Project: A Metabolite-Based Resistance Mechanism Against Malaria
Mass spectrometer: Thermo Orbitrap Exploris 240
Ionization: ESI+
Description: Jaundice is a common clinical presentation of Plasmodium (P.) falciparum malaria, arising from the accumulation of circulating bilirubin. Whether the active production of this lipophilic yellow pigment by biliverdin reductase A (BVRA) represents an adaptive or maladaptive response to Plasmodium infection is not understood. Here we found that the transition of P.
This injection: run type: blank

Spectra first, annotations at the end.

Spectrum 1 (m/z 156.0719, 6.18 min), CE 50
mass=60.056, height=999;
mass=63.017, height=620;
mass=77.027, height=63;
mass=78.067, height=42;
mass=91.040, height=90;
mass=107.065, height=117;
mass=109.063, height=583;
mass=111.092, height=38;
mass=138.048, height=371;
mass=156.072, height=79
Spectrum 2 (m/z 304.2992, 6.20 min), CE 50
mass=58.065, height=370 <C3H8N+>;
mass=91.054, height=999 <C7H7+>;
mass=212.237, height=220 <C14H30N+ (C7H8 lost)>;
mass=304.299, height=656 <precursor>
Spectrum 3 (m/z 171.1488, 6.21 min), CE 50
mass=44.057, height=200;
mass=46.065, height=999 <C2H8N+ (C7H11NO lost)>;
mass=55.054, height=331 <C4H7+ (C5H12N2O lost)>;
mass=57.008, height=212;
mass=72.044, height=968 <C3H6NO+ (C6H13N lost)>;
mass=89.071, height=375 <C3H9N2O+ (C6H10 lost)>;
mass=171.149, height=416 <precursor>
Spectrum 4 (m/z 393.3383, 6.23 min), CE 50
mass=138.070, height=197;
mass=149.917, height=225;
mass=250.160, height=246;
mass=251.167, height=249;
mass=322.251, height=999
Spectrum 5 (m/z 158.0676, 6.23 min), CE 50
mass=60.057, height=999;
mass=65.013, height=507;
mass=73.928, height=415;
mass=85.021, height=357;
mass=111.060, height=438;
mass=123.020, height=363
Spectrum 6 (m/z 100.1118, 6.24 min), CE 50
mass=47.002, height=104;
mass=55.054, height=161 <C4H7+ (C2H7N lost)>;
mass=58.036, height=138;
mass=83.086, height=294 <C6H11+ (NH3 lost)>;
mass=100.112, height=999 <precursor>
Spectrum 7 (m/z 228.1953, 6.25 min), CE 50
mass=78.933, height=741;
mass=81.070, height=999 <C6H9+ (C7H17NO2 lost)>;
mass=95.085, height=875 <C7H11+ (C6H15NO2 lost)>
Spectrum 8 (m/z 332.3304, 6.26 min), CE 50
mass=58.065, height=387 <C3H8N+>;
mass=91.054, height=999 <C7H7+>;
mass=240.268, height=253 <C16H34N+ (C7H8 lost)>;
mass=332.331, height=823 <precursor>
Spectrum 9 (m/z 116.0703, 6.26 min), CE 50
mass=65.031, height=119;
mass=70.065, height=999 <C4H8N+ (CH2O2 lost)>;
mass=72.081, height=229 <C4H10N+ (CO2 lost)>;
mass=116.070, height=263 <precursor>
Spectrum 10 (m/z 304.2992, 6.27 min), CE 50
mass=58.065, height=334 <C3H8N+>;
mass=91.054, height=999 <C7H7+>;
mass=212.237, height=257 <C14H30N+ (C7H8 lost)>;
mass=304.299, height=748 <precursor>
Spectrum 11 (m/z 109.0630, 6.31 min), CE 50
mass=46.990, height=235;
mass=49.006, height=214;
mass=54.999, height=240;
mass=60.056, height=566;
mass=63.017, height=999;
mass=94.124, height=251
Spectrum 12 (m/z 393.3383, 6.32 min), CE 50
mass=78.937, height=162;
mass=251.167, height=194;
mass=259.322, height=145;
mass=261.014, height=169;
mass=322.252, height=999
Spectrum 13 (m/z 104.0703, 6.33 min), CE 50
mass=44.050, height=366 <C2H6N+ (C2H4O2 lost)>;
mass=58.065, height=999 <C3H8N+ (CH2O2 lost)>;
mass=72.933, height=366;
mass=104.071, height=427 <precursor>
Spectrum 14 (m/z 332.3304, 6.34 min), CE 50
mass=58.065, height=399 <C3H8N+>;
mass=91.054, height=999 <C7H7+>;
mass=240.268, height=279 <C16H34N+ (C7H8 lost)>;
mass=332.331, height=813 <precursor>
Spectrum 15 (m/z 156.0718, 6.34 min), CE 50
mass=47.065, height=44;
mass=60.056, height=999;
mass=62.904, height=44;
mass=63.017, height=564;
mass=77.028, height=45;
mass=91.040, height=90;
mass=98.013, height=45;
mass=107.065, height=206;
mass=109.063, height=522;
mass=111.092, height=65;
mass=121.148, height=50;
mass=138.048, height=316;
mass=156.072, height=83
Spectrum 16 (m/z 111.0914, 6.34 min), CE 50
mass=43.054, height=11 <C3H7+ (C3H4N2 lost)>;
mass=55.048, height=9;
mass=60.977, height=8;
mass=70.065, height=179 <C4H8N+ (C2H3N lost)>;
mass=111.092, height=999 <precursor>
Spectrum 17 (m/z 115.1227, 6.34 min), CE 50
mass=55.054, height=334 <C4H7+ (C2H8N2 lost)>;
mass=72.081, height=999 <C4H10N+ (C2H5N lost)>;
mass=74.995, height=132;
mass=110.937, height=154
Spectrum 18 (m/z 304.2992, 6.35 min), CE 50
mass=58.065, height=334 <C3H8N+>;
mass=91.054, height=999 <C7H7+>;
mass=91.093, height=21;
mass=212.237, height=218 <C14H30N+ (C7H8 lost)>;
mass=304.300, height=692 <precursor>

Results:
1 (156.0719): Unknown.
2 (304.2992): Benzododecinium, CCCCCCCCCCCC[N+](C)(C)Cc1ccccc1 or a close isomer (C21H38N, [M]+). Class: Benzene and substituted derivatives.
Ranked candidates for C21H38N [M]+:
- Benzododecinium, CCCCCCCCCCCC[N+](C)(C)Cc1ccccc1 (0.97)
- none of these (0.03)
3 (171.1488): Best structure, with high confidence: 3-Cyclohexyl-1,1-dimethylurea, CN(C)C(=O)NC1CCCCC1 (C9H18N2O, [M+H]+). Class: Organic carbonic acids and derivatives.
Ranked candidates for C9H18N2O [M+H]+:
- 3-Cyclohexyl-1,1-dimethylurea, CN(C)C(=O)NC1CCCCC1 (0.90)
- none of these (0.10)
4 (393.3383): No annotation.
5 (158.0676): No confident match or formula.
6 (100.1118): Composition C6H14N+; not identified further.
7 (228.1953): Composition C13H26NO2+; not identified further.
8 (332.3304): Benzyl-dimethyl-tetradecylammonium, CCCCCCCCCCCCCC[N+](C)(C)Cc1ccccc1 or a close isomer (C23H42N, [M]+). Class: Benzene and substituted derivatives.
Ranked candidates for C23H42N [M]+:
- Benzyl-dimethyl-tetradecylammonium, CCCCCCCCCCCCCC[N+](C)(C)Cc1ccccc1 (0.97)
- none of these (0.03)
9 (116.0703): Composition C5H10NO2+; not identified further. Class: Carboxylic acids and derivatives.
Ranked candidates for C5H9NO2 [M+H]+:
- Proline, O=C(O)C1CCCN1 (0.26)
- 3-amino-4,4-dimethyloxetan-2-one, CC1(C)OC(=O)C1N (0.03)
- Allylglycine, C=CCC(N)C(=O)O (0.03)
- none of these (0.68)
10 (304.2992): Composition C21H38N+; not identified further. Class: Benzene and substituted derivatives.
11 (109.0630): No confident match or formula.
12 (393.3383): No annotation.
13 (104.0703): Composition C4H10NO2+; not identified further.
Ranked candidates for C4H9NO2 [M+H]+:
- Dimethylglycine, CN(C)CC(=O)O (0.26)
- N-Ethylglycine, CCNCC(=O)O (0.04)
- none of these (0.70)
14 (332.3304): Benzyl-dimethyl-tetradecylammonium, CCCCCCCCCCCCCC[N+](C)(C)Cc1ccccc1 or a close isomer (C23H42N, [M]+). Class: Benzene and substituted derivatives.
Ranked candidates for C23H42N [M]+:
- Benzyl-dimethyl-tetradecylammonium, CCCCCCCCCCCCCC[N+](C)(C)Cc1ccccc1 (0.97)
- none of these (0.03)
15 (156.0718): No confident match or formula.
16 (111.0914): Composition C6H11N2+; not identified further.
17 (115.1227): Composition C6H15N2+; not identified further.
18 (304.2992): Benzododecinium, CCCCCCCCCCCC[N+](C)(C)Cc1ccccc1 or a close isomer (C21H38N, [M]+). Class: Benzene and substituted derivatives.
Ranked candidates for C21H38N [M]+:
- Benzododecinium, CCCCCCCCCCCC[N+](C)(C)Cc1ccccc1 (0.97)
- none of these (0.03)
